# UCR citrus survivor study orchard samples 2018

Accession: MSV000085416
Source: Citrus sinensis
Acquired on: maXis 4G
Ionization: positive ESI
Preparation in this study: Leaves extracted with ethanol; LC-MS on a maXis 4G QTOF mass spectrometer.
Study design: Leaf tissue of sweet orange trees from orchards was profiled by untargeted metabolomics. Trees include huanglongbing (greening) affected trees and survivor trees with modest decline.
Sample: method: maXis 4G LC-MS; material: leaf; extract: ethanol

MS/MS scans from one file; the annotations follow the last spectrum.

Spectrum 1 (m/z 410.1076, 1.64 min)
117.0338   1 | 127.0385   1 | 144.0423   4 | 145.0289   4 | 145.0473   2 | 162.0546   100 <C9H8NO2+> | 163.0590   10 | 174.0534   2 | 177.0554   15 | 199.0365   13 | 200.0406   1 | 215.0165   3 | 228.1014   5 <C14H14NO2+> | 233.0265   19 | 234.0303   1 | 246.1125   5 <C14H16NO3+> | 391.0657   1 | 408.1656   8
Spectrum 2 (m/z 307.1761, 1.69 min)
114.1019   6 <C5H12N3+ from *CCCCN=C(N)N> | 115.0858   2 <C5H11N2O+> | 117.0318   4 | 131.1283   3 <C5H15N4+ from *NCCCCN=C(N)N> | 145.0276   21 <C9H5O2+> | 146.0304   1 | 149.0591   3 <C9H9O2+ from *C=Cc1ccc(O)c(OC)c1> | 157.1065   1 | 177.0539   71 <C10H9O3+ feruloyl acylium> | 178.0570   7 | 179.0599   1 | 247.1429   1 <C14H19N2O2+ (loss of CH4N2O)> | 248.1279   3 <C14H18NO3+ from *CCCCNC(=O)C=Cc1ccc(O)c(OC)c1> | 290.1499   5 | 291.1524   1 | 307.1762   100 <C15H23N4O3+ (precursor)>
Spectrum 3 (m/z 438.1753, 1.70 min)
177.0404   28 <C9H7NO3+•> | 178.0460   3 | 190.0860   3 | 192.0651   100 <C10H10NO3+> | 193.0477   7 | 193.0655   6 | 194.0714   3 | 204.0642   16 <C11H10NO3+> | 205.0699   4 | 226.0871   5 | 228.0631   8 | 229.0881   3 | 258.1114   42 <C15H16NO3+> | 259.1149   5 | 276.1220   44 <C15H18NO4+> | 277.1274   8 | 422.1378   4 | 438.1744   61 <C21H28NO9+ (precursor)>
Spectrum 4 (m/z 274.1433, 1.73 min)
115.0541   2 | 144.0793   14 <C10H10N+> | 145.0824   1 | 160.0759   2 | 172.0757   18 <C11H10NO+> | 173.0785   2 | 176.0688   3 | 190.0862   1 | 200.0684   2 | 202.0860   53 <C12H12NO2+ (loss of C4H8O)> | 203.0881   5 | 216.1014   4 <C13H14NO2+ (loss of C3H6O)> | 224.1067   5 <C15H14NO+ (loss of CH6O2)> | 226.0853   13 <C14H12NO2+ (loss of C2H8O)> | 227.0909   2 | 256.1323   30 <C16H18NO2+ (loss of H2O)> | 257.1378   5 | 274.1437   100 <C16H20NO3+ (precursor)>
Spectrum 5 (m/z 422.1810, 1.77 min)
85.0266   6 | 124.0393   5 <C6H6NO2+> | 130.0637   7 <C9H8N+> | 145.0283   7 <C9H5O2+> | 158.0585   5 <C10H8NO+> | 176.0686   5 | 177.0547   11 <C10H9O3+> | 178.0508   14 | 188.0708   38 <C11H10NO2+> | 189.0733   4 | 210.0920   11 | 212.0686   15 | 242.1169   87 <C15H16NO2+> | 243.1208   17 | 247.0448   19 <C9H11O8+> | 260.1276   49 <C15H18NO3+> | 261.1314   6 | 422.1811   100 <C21H28NO8+ (precursor)>
Spectrum 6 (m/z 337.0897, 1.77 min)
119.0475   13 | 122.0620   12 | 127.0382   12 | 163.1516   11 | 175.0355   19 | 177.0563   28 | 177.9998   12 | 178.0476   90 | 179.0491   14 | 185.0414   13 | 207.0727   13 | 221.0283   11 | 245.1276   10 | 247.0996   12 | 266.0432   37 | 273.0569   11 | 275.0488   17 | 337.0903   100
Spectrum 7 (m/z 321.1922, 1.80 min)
117.0334   6 <C8H5O+> | 128.1176   14 <C6H14N3+> | 145.0281   29 <C9H5O2+> | 146.0298   2 | 149.0585   4 <C9H9O2+> | 177.0540   100 <C10H9O3+> | 178.0577   9 | 190.0893   1 | 247.1432   3 <C14H19N2O2+ (loss of C2H6N2O)> | 248.1277   13 <C14H18NO3+ (loss of C2H7N3)> | 259.1096   2 | 265.1562   4 | 281.0792   9 | 282.0824   1 | 290.1494   1 <C15H20N3O3+ (loss of CH5N)> | 299.0907   2 | 304.1652   6 <C16H22N3O3+ (loss of NH3)> | 321.1926   100 <C16H25N4O3+ (precursor)>
Spectrum 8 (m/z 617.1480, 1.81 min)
274.0690   4 | 295.0589   3 | 363.0166   3 | 391.0877   3 | 411.0297   4 <C11H6FN9O8+•> | 457.1096   5 | 459.0634   3 | 479.1052   5 | 497.1072   7 | 509.1073   7 <C17H15F2N10O7+> | 527.1209   4 <C16H19N10O11+ (loss of C4H4F2)> | 528.1216   3 | 581.1295   9 <C20H19F2N10O9+ (loss of 2 H2O)> | 595.1564   5 | 599.1365   24 <C20H21F2N10O10+ (loss of H2O)> | 600.1371   6 | 615.2089   3 | 617.1519   100 <C20H23F2N10O11+ (precursor)>
Spectrum 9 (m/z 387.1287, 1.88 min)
119.0476   3 | 120.0482   2 | 127.0412   3 | 138.0532   2 | 147.0425   11 <C9H7O2+> | 148.0480   2 | 175.0381   20 <C10H7O3+> | 176.0416   2 | 179.0707   2 | 187.1115   4 <C13H15O+> | 207.0645   100 <C11H11O4+> | 208.0684   11 | 209.0785   2 | 209.1577   2 | 225.0771   4 | 351.1028   4 | 369.1234   7 | 385.1920   2
Spectrum 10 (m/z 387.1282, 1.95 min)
88.0767   2 | 119.0468   6 | 120.0450   2 | 147.0432   10 <C9H7O2+> | 163.1110   2 | 175.0393   27 | 176.0423   4 | 177.0589   2 | 205.0888   2 | 207.0645   100 <C11H11O4+> | 208.0703   10 | 225.1526   3 | 227.1695   2 | 259.0941   3 | 282.0893   2 | 351.1021   3 | 369.1190   9 | 372.2703   3
Spectrum 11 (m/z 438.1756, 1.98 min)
127.0396   9 | 145.0499   4 | 151.0392   10 <C8H7O3+> | 170.0231   12 | 188.0369   7 | 193.0499   18 | 204.0645   40 <C11H10NO3+> | 205.0684   5 | 226.0901   6 | 258.1108   38 <C15H16NO3+> | 259.1135   8 | 274.1529   6 | 276.1229   100 <C15H18NO4+> | 277.1272   17 | 314.0625   5 | 353.0840   4 | 436.1256   7 | 438.1758   61 <C21H28NO9+ (precursor)>
Spectrum 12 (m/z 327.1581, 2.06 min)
155.0865   3 | 203.0349   5 | 211.0733   5 | 217.0468   5 | 227.0706   6 | 229.0858   4 <C14H13O3+ (loss of C6H10O)> | 239.0697   25 <C15H11O3+ (loss of C5H12O)> | 240.0735   4 | 241.0487   11 <C14H9O4+ (loss of C6H14)> | 242.0529   4 | 253.0874   7 | 255.0638   7 <C15H11O4+ (loss of C5H12)> | 259.0960   7 <C15H15O4+ (loss of C5H8)> | 271.0948   27 <C16H15O4+ (loss of C4H8)> | 285.1119   20 <C17H17O4+ (loss of C3H6)> | 286.1125   4 | 297.1108   22 <C18H17O4+ (loss of C2H6)> | 327.1577   100 <C20H23O4+ (precursor)>

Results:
1 (410.1076): C18H20NO10+; most likely C18H19NO10 as [M+H]+. No structure assigned.
2 (307.1761): [M+H]+, C15H22N4O3, COc1cc(C=CC(=O)NCCCCN=C(N)N)ccc1O, Feruloyl agmatine [level 2]
3 (438.1753): C21H28NO9+; most likely C21H27NO9 as [M+H]+. No structure assigned.
4 (274.1433): C16H20NO3+; most likely C16H19NO3 as [M+H]+. No structure assigned.
Ranked candidates: COc1c(CC2OC2(C)C)c(=O)n(C)c2ccccc12 as [M+H]+: 0.14 | Edulinine, COc1c(CC(O)C(C)(C)O)c(=O)n(C)c2ccccc12 as [M+H-H2O]+: 0.11 | Orijanone, COc1c(CC(=O)C(C)C)c(=O)n(C)c2ccccc12 as [M+H]+: 0.11 | COc1c2c(nc3c(C)cccc13)OC(C(C)(C)O)C2 as [M+H]+ (in silico): 0.06 | none of these: 0.58
5 (422.1810): C21H28NO8+; most likely C21H27NO8 as [M+H]+. No structure assigned.
Ranked candidates for C21H27NO8 [M+H]+: COc1c2c(nc3ccccc13)OC(C)(C)C(OC1OC(CO)C(O)C(O)C1O)C2 (in silico): 0.12 | none of these: 0.88
6 (337.0897): Unassigned.
7 (321.1922): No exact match. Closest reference: Feruloyl agmatine, COc1cc(C=CC(=O)NCCCCN=C(N)N)ccc1O ([M+H]+ 307.1765), shifted by +14.0157 (+CH2). So [M+H]+ of C16H24N4O3. Likely change: one more CH2 (methylated form or homolog). The formula is firmer than the structure.
8 (617.1480): C20H23F2N10O11+ fits the precursor and fragments; [M+H]+ of C20H22F2N10O11. Structure not assigned.
9 (387.1287): Composition C17H23O10+; not identified further. Another ion of the same compound would help confirm this.
10 (387.1282): Composition C17H23O10+; not identified further. Another ion of the same compound would help confirm this.
11 (438.1756): C21H28NO9+; most likely C21H27NO9 as [M+H]+. No structure assigned.
12 (327.1581): C20H23O4+; most likely C20H22O4 as [M+H]+. No structure assigned.
Ranked candidates for C20H22O4 [M+H]+: Dentatin, C=CC(C)(C)c1c2c(c(OC)c3ccc(=O)oc13)C=CC(C)(C)O2: 0.29 | C=CC(C)(C)c1c(OC)c2c(c3ccc(=O)oc13)OC(C)(C)C=C2: 0.17 | none of these: 0.54
